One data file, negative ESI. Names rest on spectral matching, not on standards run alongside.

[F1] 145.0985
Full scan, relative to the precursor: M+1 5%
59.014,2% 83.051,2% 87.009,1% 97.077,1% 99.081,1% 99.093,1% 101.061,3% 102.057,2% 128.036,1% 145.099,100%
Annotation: Ion formula C6H13N2O2-; adduct and structure open. tR 953 s. Collision energy 40.
Peak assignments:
  145.099: precursor
  102.057: C4H8NO2- loss of C2H5N
  101.061: C5H9O2- loss of CH4N2
  99.093: C5H11N2- loss of CH2O2
  97.077: C5H9N2- loss of CH4O2
  83.051: C5H7O- loss of CH6N2O
  59.014: C2H3O2- loss of C4H10N2

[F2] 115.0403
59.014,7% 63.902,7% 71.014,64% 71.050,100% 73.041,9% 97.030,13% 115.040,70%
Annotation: Ion formula C5H7O3-; adduct and structure open. tR 955 s. Collision energy 40.
Peak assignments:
  115.040: precursor
  97.030: C5H5O2- loss of H2O
  71.050: C4H7O- loss of CO2
  71.014: C3H3O2- loss of C2H4O
  59.014: C2H3O2- loss of C3H4O

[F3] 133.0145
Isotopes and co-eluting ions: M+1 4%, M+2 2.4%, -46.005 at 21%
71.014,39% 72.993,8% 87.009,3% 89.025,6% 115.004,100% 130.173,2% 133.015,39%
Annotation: Level 2: Malic acid | C4H6O5 | [M-H]- | O=C(O)CC(O)C(=O)O Regioisomers cannot be ruled out by MS2. Belongs to Hydroxy acids and derivatives. tR 956 s. Collision energy 40.
Peak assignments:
  133.015: precursor
  115.004: C4H3O4- loss of H2O
  89.025: C3H5O3- loss of CO2
  87.009: C3H3O3- loss of CH2O2
  72.993: C2HO3- loss of C2H4O2
  71.014: C3H3O2- loss of CH2O3

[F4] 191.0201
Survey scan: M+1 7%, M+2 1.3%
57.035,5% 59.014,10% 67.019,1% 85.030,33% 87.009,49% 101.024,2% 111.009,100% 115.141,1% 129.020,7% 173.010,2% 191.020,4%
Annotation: Neutral formula C6H8O7 ([M-H]-); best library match Citric acid, SMILES C(=O)(O)CC(O)(CC(=O)O)C(=O)O. Compound class: Carboxylic acids and derivatives. tR 958 s. Collision energy 40.
Peak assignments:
  191.020: precursor
  129.020: C5H5O4- loss of CH2O3
  111.009: C5H3O3- loss of CH4O4
  87.009: C3H3O3-
  85.030: C4H5O2-
  67.019: C4H3O-
  59.014: C2H3O2- acetate or sugar cross-ring ion
  57.035: C3H5O-

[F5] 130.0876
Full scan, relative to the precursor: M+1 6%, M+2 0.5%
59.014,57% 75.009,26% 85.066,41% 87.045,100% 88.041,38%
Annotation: Ion formula C6H12NO2-; adduct and structure open. tR 958 s. Collision energy 40.
Peak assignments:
  88.041: C3H6NO2- loss of C3H6
  87.045: C4H7O2- loss of C2H5N
  85.066: C5H9O- loss of CH3NO
  59.014: C2H3O2- loss of C4H9N

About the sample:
Source: Mus musculus
Acquired on: Thermo Q Exactive Plus Orbitrap
Preparation in this study: BMDMs extracted with cold 80:20 methanol/water; HILIC XBridge Amide column, pH 9 ammonium acetate/hydroxide and acetonitrile gradient; Q Exactive, positive/negative polarity switching, data-dependent MS2.
This injection: treatment: IL-4; genotype: wild type; dose: 20 ng/mL; material: bone marrow-derived macrophages; time: 16 hours
Data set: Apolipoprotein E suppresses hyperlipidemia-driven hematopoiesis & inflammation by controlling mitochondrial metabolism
